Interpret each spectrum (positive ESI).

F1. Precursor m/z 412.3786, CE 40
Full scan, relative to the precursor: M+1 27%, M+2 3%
[(412.3781 : 1000) precursor, (255.2313 : 406) C16H31O2+, (312.2889 : 328) C19H38NO2+, (102.0917 : 233) C5H12NO+, (85.0653 : 141) C5H9O+, (62.0609 : 111) C2H8NO+, (57.0710 : 81) C4H9+, (84.0814 : 69) C5H10N+, (81.0704 : 50) C6H9+, (272.2579 : 40) C16H34NO2+, (123.1169 : 35) C9H15+, (67.0550 : 33) C5H7+, (85.0288 : 32) C4H5O2+, (71.0862 : 29) C5H11+, (88.1128 : 24) C5H14N+, (85.1017 : 24) C6H13+, (95.0859 : 23) C7H11+, (72.0815 : 16)]
Tentative composition C25H50NO3+. Confidence 0.70. Retention 1.5 min.

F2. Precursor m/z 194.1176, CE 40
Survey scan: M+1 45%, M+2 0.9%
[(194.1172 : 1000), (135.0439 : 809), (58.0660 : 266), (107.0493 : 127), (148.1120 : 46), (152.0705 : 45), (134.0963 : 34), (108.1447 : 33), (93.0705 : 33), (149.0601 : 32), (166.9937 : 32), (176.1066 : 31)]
Unassigned. Retention 3.1 min.

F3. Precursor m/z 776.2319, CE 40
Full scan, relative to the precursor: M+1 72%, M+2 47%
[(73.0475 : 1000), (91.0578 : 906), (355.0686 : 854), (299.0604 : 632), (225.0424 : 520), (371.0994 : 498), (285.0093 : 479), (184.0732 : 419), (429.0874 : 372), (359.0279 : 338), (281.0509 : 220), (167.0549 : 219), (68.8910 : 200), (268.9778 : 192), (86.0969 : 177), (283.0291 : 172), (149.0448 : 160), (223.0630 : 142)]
Unassigned. Retention 4.5 min.

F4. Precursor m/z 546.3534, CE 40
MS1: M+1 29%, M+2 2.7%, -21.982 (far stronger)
[(104.1073 : 1000) C5H14NO+, (487.2776 : 429), (546.3517 : 271) precursor, (86.0969 : 234) C5H12N+, (146.9815 : 132) C2H5NaO4P+, (341.3036 : 75), (60.0816 : 75) C3H10N+, (71.0735 : 51), (57.0707 : 43) C4H9+, (71.0862 : 31), (88.1127 : 29), (85.1016 : 25), (69.0654 : 21), (95.0861 : 20), (81.0704 : 19), (67.0550 : 18), (184.0729 : 12), (57.0345 : 11)]
Ion formula C26H54NNaO7P+; adduct and structure open. Likely class: Glycerophospholipids. Confidence 1.00. Retention 1.7 min.

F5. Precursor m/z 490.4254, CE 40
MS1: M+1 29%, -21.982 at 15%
[(165.0907 : 1000) C10H13O2+, (88.1125 : 94) C5H14N+, (137.0961 : 58) C9H13O+, (119.0856 : 31), (109.1008 : 29), (57.0707 : 29), (92.9948 : 23), (68.9503 : 22), (129.9238 : 22), (78.9506 : 20)]
Ion formula C31H56NO3+; adduct and structure open. Likely class: Prenol lipids. Confidence 0.96. Retention 3.3 min.

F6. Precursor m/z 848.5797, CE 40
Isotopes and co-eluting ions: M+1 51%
[(184.0730 : 1000) C5H15NO4P+, (86.0970 : 324) C5H12N+, (124.9998 : 204) C2H6O4P+, (848.5835 : 58) precursor, (60.0816 : 48) C3H10N+, (71.0736 : 44), (98.9846 : 29), (104.1072 : 24), (189.1500 : 13), (370.0526 : 11), (553.5300 : 11), (271.8144 : 10)]
C48H83NO9P+; most likely C48H82NO9P as [M+H]+. No structure assigned. Likely class: Glycerophospholipids. Confidence 0.95. Retention 4.4 min.

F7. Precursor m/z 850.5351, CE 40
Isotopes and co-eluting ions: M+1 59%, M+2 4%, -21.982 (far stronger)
[(184.0730 : 1000), (86.0970 : 725) C5H12N+, (667.4684 : 702), (791.4589 : 408), (146.9814 : 307) C2H5NaO4P+, (850.5311 : 228) precursor, (124.9998 : 200), (91.0546 : 169) C7H7+, (79.0548 : 130) C6H7+, (71.0736 : 130), (67.0550 : 108) C5H7+, (93.0702 : 93) C7H9+, (81.0704 : 77) C6H9+, (98.9845 : 56), (105.0701 : 55) C8H9+, (60.0815 : 52) C3H10N+, (95.0859 : 50) C7H11+, (107.0858 : 48) C8H11+]
Ion formula C48H78NNaO8P+; adduct and structure open. Likely class: Glycerophospholipids. Confidence 0.97. Retention 4.4 min.

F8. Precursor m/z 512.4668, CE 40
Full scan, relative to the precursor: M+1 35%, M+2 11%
[(85.0289 : 1000) C4H5O2+, (512.4622 : 596), (60.0817 : 134) C3H10N+, (89.0601 : 83), (327.2006 : 72), (256.2641 : 46) C16H34NO+, (133.0858 : 41), (453.3951 : 39), (57.0707 : 36), (238.0213 : 35), (88.1128 : 33), (67.0810 : 27)]
[M+H]+ of CAR 24:0, C31H61NO4 (rule-based lipid annotation). Retention 4.7 min.

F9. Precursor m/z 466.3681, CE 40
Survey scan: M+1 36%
[(173.1322 : 1000) C13H17+, (384.2887 : 632) C25H38NO2+ loss of C6H10, (466.3662 : 358) precursor, (131.0854 : 174) C10H11+, (185.1320 : 153) C14H17+, (327.2331 : 49) C22H31O2+, (102.0914 : 39), (143.0854 : 28), (255.2102 : 24), (159.1164 : 23), (87.0444 : 20), (84.0813 : 18), (239.1492 : 17), (81.0705 : 14), (88.1124 : 14), (117.0699 : 12), (338.8727 : 10), (383.2756 : 10)]
Formula only (level 4): ion C31H48NO2+; adduct uncertain. Retention 2.6 min.

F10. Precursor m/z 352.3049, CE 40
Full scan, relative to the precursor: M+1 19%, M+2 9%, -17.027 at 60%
[(89.0602 : 1000), (195.1219 : 967), (335.2800 : 639) C18H39O5+ loss of NH3, (57.0709 : 360) C4H9+, (95.0859 : 351) C7H11+, (133.0860 : 276), (71.0862 : 212) C5H11+, (85.1018 : 172) C6H13+, (245.1082 : 163), (54.0001 : 157)]
C18H42NO5+; most likely C18H38O5 as [M+NH4]+. No structure assigned. Likely class: Organooxygen compounds. Confidence 0.96. Retention 1.0 min.
Structure candidates for C18H38O5 [M+NH4]+, most likely first: 2-[2-[2-(2-decoxyethoxy)ethoxy]ethoxy]ethanol, CCCCCCCCCCOCCOCCOCCOCCO 0.44 | 2-[2-[2-[2-(8-methylnonoxy)ethoxy]ethoxy]ethoxy]ethanol, CC(C)CCCCCCCOCCOCCOCCOCCO 0.04 | not listed 0.52

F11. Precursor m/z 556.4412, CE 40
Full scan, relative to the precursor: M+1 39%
[(89.0603 : 1000) C4H9O2+, (133.0857 : 524) C6H13O3+, (104.1074 : 458), (57.0708 : 336) C4H9+, (177.1128 : 244) C8H17O4+, (71.0863 : 228) C5H11+, (102.1284 : 210), (539.4208 : 137), (85.1018 : 128) C6H13+, (371.2278 : 116) C16H35O9+, (184.0729 : 100), (128.0089 : 98), (86.0970 : 97), (209.0176 : 94), (156.1137 : 93), (88.1121 : 85), (133.0775 : 84), (82.0503 : 80)]
Ion formula C28H62NO9+; adduct and structure open. Likely class: Organooxygen compounds. Confidence 0.96. Retention 1.3 min.

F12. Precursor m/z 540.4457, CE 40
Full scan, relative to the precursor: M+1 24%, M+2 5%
[(89.0602 : 1000), (133.0858 : 461), (57.0707 : 379) C4H9+, (71.0862 : 375) C5H11+, (327.2007 : 263) C14H31O8+, (523.4187 : 230), (177.1118 : 196), (88.1127 : 118), (285.2758 : 115), (381.8781 : 113), (482.2639 : 101), (97.1020 : 99) C7H13+, (60.0815 : 96)]
C28H62NO8+; most likely C28H58O8 as [M+NH4]+. No structure assigned. Likely class: Organooxygen compounds. Confidence 0.94. Retention 1.8 min.
Structure candidates for C28H58O8 [M+NH4]+, most likely first: CCCCCCCCCCCCCCOCCOCCOCCOCCOCCOCCOCCO 0.53 | not listed 0.47

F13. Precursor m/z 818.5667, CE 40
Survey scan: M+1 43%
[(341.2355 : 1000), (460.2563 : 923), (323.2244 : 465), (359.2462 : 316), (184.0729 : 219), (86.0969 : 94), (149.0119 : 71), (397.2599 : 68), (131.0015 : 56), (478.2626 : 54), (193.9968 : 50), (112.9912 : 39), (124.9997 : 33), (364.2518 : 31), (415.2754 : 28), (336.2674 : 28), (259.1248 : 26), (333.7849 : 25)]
Not annotated. Retention 3.0 min.

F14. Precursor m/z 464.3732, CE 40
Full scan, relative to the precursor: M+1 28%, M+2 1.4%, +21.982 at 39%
[(74.0971 : 1000) C4H12N+, (88.1126 : 262) C5H14N+, (102.1281 : 167) C6H16N+, (171.1374 : 133), (57.0706 : 130) C4H9+, (86.0969 : 118) C5H12N+, (125.0001 : 94), (60.0816 : 80) C3H10N+, (235.8456 : 74), (381.0424 : 71), (113.0682 : 65)]
Ion formula C28H50NO4+; adduct and structure open. Confidence 0.96. Retention 3.1 min.

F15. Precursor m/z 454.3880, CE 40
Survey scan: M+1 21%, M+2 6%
[(85.0289 : 1000) C4H5O2+, (454.3873 : 660) precursor, (60.0817 : 117) C3H10N+, (144.1022 : 32), (69.0707 : 27), (57.0343 : 23), (55.0551 : 22), (57.0707 : 20), (395.3130 : 18), (67.0550 : 17), (68.8895 : 17), (81.0703 : 16), (88.1124 : 12), (95.0859 : 11), (83.0858 : 11), (97.1016 : 10)]
Ion formula C27H52NO4+; adduct and structure open. Likely class: Fatty Acyls. Confidence 1.00. Retention 1.8 min.

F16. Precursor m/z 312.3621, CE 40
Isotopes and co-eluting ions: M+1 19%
[(312.3614 : 1000) precursor, (60.0816 : 198) C3H10N+, (57.0707 : 47) C4H9+, (73.0290 : 34), (293.1131 : 21), (261.9482 : 21), (308.2250 : 19)]
Ion formula C21H46N+; adduct and structure open. Likely class: Organonitrogen compounds. Confidence 0.92. Retention 1.7 min.
Structure candidates for C21H46N [M]+, most likely first: trimethyl(octadecyl)azanium, CCCCCCCCCCCCCCCCCC[N+](C)(C)C 0.22 | not listed 0.78

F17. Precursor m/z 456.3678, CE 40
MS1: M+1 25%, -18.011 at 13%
[(60.0816 : 1000) C3H10N+, (85.0287 : 534) C4H5O2+, (456.3665 : 534) precursor, (88.1125 : 298) C5H14N+, (59.0612 : 139), (143.8423 : 102), (299.2928 : 100), (85.0240 : 91)]
Fragments are those of a acylcarnitine. Mass fits CAR 19:1;O, C26H49NO5, as [M+H]+. Retention 1.2 min.

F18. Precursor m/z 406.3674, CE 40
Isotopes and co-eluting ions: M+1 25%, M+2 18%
[(102.1280 : 1000) C6H16N+, (88.1125 : 227) C5H14N+, (60.0815 : 92) C3H10N+, (101.8763 : 57), (58.9173 : 52)]
Tentative composition C26H48NO2+. Confidence 0.80. Retention 1.2 min.

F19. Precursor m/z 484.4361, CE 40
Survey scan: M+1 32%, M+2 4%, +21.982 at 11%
[(85.0290 : 1000) C4H5O2+, (484.4345 : 597) precursor, (60.0816 : 105) C3H10N+, (89.0602 : 91), (88.1124 : 85) C5H14N+, (133.0860 : 57), (71.0861 : 40) C5H11+, (85.1016 : 36), (57.0707 : 35), (425.3589 : 33), (57.0341 : 25), (378.4619 : 24), (185.9707 : 24), (327.2027 : 22), (180.8361 : 21), (101.0910 : 21), (267.0651 : 20)]
Ion formula C29H58NO4+; adduct and structure open. Likely class: Fatty Acyls. Confidence 1.00. Retention 3.6 min.

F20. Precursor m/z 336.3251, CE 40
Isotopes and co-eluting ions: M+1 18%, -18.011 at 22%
[(81.0705 : 1000) C6H9+, (95.0860 : 925) C7H11+, (69.0706 : 892) C5H9+, (319.2990 : 844) C22H39O+ loss of NH3, (67.0550 : 783) C5H7+, (55.0551 : 675) C4H7+, (336.3254 : 657) precursor, (109.1014 : 650) C8H13+, (83.0861 : 568) C6H11+, (97.1015 : 368) C7H13+, (301.2889 : 341) C22H37+ loss of H2O + NH3, (79.0549 : 252) C6H7+, (123.1170 : 250) C9H15+, (57.0707 : 237) C4H9+, (93.0703 : 232) C7H9+, (91.0546 : 217) C7H7+, (121.1012 : 216) C9H13+, (133.1014 : 200) C10H13+]
Ion formula C22H42NO+; adduct and structure open. Confidence 0.99. Retention 1.4 min.

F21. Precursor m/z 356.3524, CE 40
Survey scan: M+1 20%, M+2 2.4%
[(356.3513 : 1000) precursor, (283.2626 : 431) C18H35O2+ loss of C4H11N, (100.1124 : 363) C6H14N+, (57.0706 : 126) C4H9+, (88.1125 : 123) C5H14N+, (62.0607 : 117) C2H8NO+, (300.2898 : 102) C18H38NO2+ loss of C4H8, (118.1228 : 99) C6H16NO+, (72.0816 : 83) C4H10N+, (102.1282 : 64) C6H16N+, (73.0291 : 64) C3H5O2+, (95.0857 : 64) C7H11+, (71.0865 : 40) C5H11+, (173.0306 : 35), (140.8939 : 34), (95.9808 : 32), (52.9636 : 32)]
C22H46NO2+; most likely C22H45NO2 as [M+H]+. No structure assigned. Likely class: Fatty Acyls. Confidence 0.84. Retention 1.5 min.

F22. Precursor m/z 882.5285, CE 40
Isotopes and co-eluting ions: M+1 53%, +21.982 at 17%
[(697.5192 : 1000), (91.0547 : 521) C7H7+, (79.0549 : 273) C6H7+, (67.0550 : 257) C5H7+, (105.0701 : 240) C8H9+, (93.0703 : 227) C7H9+, (117.0702 : 175) C9H9+, (131.0855 : 171) C10H11+, (81.0705 : 164) C6H9+, (119.0858 : 158) C9H11+, (68.9579 : 99), (95.0859 : 92) C7H11+, (145.1008 : 82) C11H13+, (107.0858 : 78) C8H11+, (184.0725 : 73), (88.0398 : 69) C3H6NO2+, (129.0697 : 68) C10H9+, (133.1010 : 66) C10H13+]
phosphatidylserine; PS 44:11; C50H76NO10P; [M+H]+. Retention 4.2 min.

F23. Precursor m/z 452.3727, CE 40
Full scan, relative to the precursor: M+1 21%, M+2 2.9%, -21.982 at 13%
[(85.0290 : 1000) C4H5O2+, (452.3719 : 743) precursor, (60.0816 : 123) C3H10N+, (69.0706 : 68) C5H9+, (55.0551 : 54) C4H7+, (81.0705 : 41) C6H9+, (67.0550 : 39), (95.0859 : 38), (83.0861 : 34), (144.1015 : 31), (97.1015 : 28), (57.0344 : 23), (239.1495 : 21), (109.1013 : 13), (88.1124 : 12), (133.0861 : 11), (93.0702 : 11), (84.0816 : 10)]
Ion formula C27H50NO4+; adduct and structure open. Likely class: Fatty Acyls. Confidence 1.00. Retention 1.4 min.

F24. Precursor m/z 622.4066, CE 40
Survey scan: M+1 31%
[(184.0730 : 1000) C5H15NO4P+, (86.0970 : 316) C5H12N+, (124.9999 : 222) C2H6O4P+, (622.4055 : 79) precursor, (104.1073 : 68) C5H14NO+, (60.0815 : 64) C3H10N+, (71.0737 : 61), (98.9847 : 33), (531.1049 : 33), (111.9688 : 28), (347.2626 : 27), (509.6148 : 25), (66.9010 : 23), (241.9906 : 22)]
C31H61NO9P+; most likely C31H61NO9P as [M]+. No structure assigned. Likely class: Glycerophospholipids. Confidence 0.96. Retention 1.8 min.

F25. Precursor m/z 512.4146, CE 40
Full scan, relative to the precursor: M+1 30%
[(89.0602 : 1000) C4H9O2+, (133.0859 : 628) C6H13O3+, (57.0707 : 429) C4H9+, (495.3901 : 262) C26H55O8+ loss of NH3, (327.2005 : 261) C14H31O8+, (177.1122 : 208) C8H17O4+, (71.0862 : 203) C5H11+, (88.1126 : 173), (85.1016 : 149) C6H13+, (257.2456 : 114), (102.1279 : 104), (87.0445 : 89) C4H7O2+, (461.2538 : 85), (460.9464 : 80), (221.2526 : 69)]
Ion formula C26H58NO8+; adduct and structure open. Likely class: Organooxygen compounds. Confidence 1.00. Retention 1.3 min.

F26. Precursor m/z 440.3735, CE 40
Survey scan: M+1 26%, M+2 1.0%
[(85.0290 : 1000) C4H5O2+, (440.3711 : 629) precursor, (60.0815 : 93) C3H10N+, (89.0602 : 81), (283.1756 : 55), (81.0705 : 36), (88.1126 : 33), (381.2985 : 30), (57.0706 : 29), (69.0705 : 27), (135.9945 : 24), (74.0976 : 24), (57.0341 : 23), (78.0598 : 22), (72.9802 : 22), (51.0480 : 21)]
Fragments are those of a acylcarnitine. Mass fits CAR 19:1, C26H49NO4, as [M+H]+. Retention 1.6 min.

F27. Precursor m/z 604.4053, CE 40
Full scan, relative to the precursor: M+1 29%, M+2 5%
[(103.0393 : 1000) C4H7O3+, (184.0730 : 257) C9H12O4+•, (121.0647 : 112) C8H9O+, (291.2315 : 101) C19H31O2+, (604.4080 : 93) precursor, (71.0862 : 89) C5H11+, (86.0970 : 77), (89.0602 : 71) C4H9O2+, (57.0707 : 68) C4H9+, (124.9998 : 64), (247.2052 : 62) C17H27O+, (165.0906 : 62) C10H13O2+, (91.0548 : 56) C7H7+, (235.1170 : 54) C10H19O6+, (87.0445 : 51) C4H7O2+, (133.0861 : 48) C6H13O3+, (85.1015 : 42) C6H13+, (59.0499 : 40)]
Ion formula C31H58NO10+; adduct and structure open. Likely class: Phenol ethers. Confidence 0.97. Retention 1.2 min.

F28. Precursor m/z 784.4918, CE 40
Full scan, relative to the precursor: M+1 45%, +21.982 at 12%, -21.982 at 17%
[(643.4692 : 1000), (91.0547 : 635) C7H7+, (105.0705 : 421) C8H9+, (79.0547 : 403) C6H7+, (67.0550 : 337) C5H7+, (93.0702 : 298) C7H9+, (184.0735 : 296) C5H15NO4P+, (81.0705 : 290) C6H9+, (95.0858 : 177) C7H11+, (117.0699 : 155) C9H9+, (107.0857 : 144) C8H11+, (131.0857 : 143) C10H11+, (119.0859 : 132) C9H11+, (145.1012 : 123) C11H13+, (65.0391 : 81) C5H5+, (133.1012 : 74) C10H13+, (125.0000 : 74) C2H6O4P+, (587.7577 : 69)]
The ion is best explained as C45H71NO8P+. Retention 4.1 min.

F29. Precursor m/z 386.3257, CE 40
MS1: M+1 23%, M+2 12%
[(85.0290 : 1000) C4H5O2+, (386.3257 : 646) precursor, (60.0816 : 112) C3H10N+, (327.2504 : 65), (99.0443 : 56) C5H7O2+, (88.1125 : 42) C5H14N+, (57.0707 : 30), (68.8932 : 27), (68.8897 : 20), (144.1021 : 19), (109.1010 : 17), (57.0343 : 17), (71.0861 : 15), (95.0857 : 14), (234.1192 : 13), (52.9405 : 13), (100.0762 : 12), (81.0702 : 12)]
Ion formula C22H44NO4+; adduct and structure open. Likely class: Fatty Acyls. Confidence 1.00. Retention 1.0 min.

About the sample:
Organism: Mus musculus
MS platform: Thermo Q Exactive Plus Orbitrap
Sample: method: positive ion mode, reversed phase C18; genotype: Fgf21 floxed control (wild type); material: heart; treatment: sham surgery (control); time: 3 days post-surgery; sample source: Heart
Project: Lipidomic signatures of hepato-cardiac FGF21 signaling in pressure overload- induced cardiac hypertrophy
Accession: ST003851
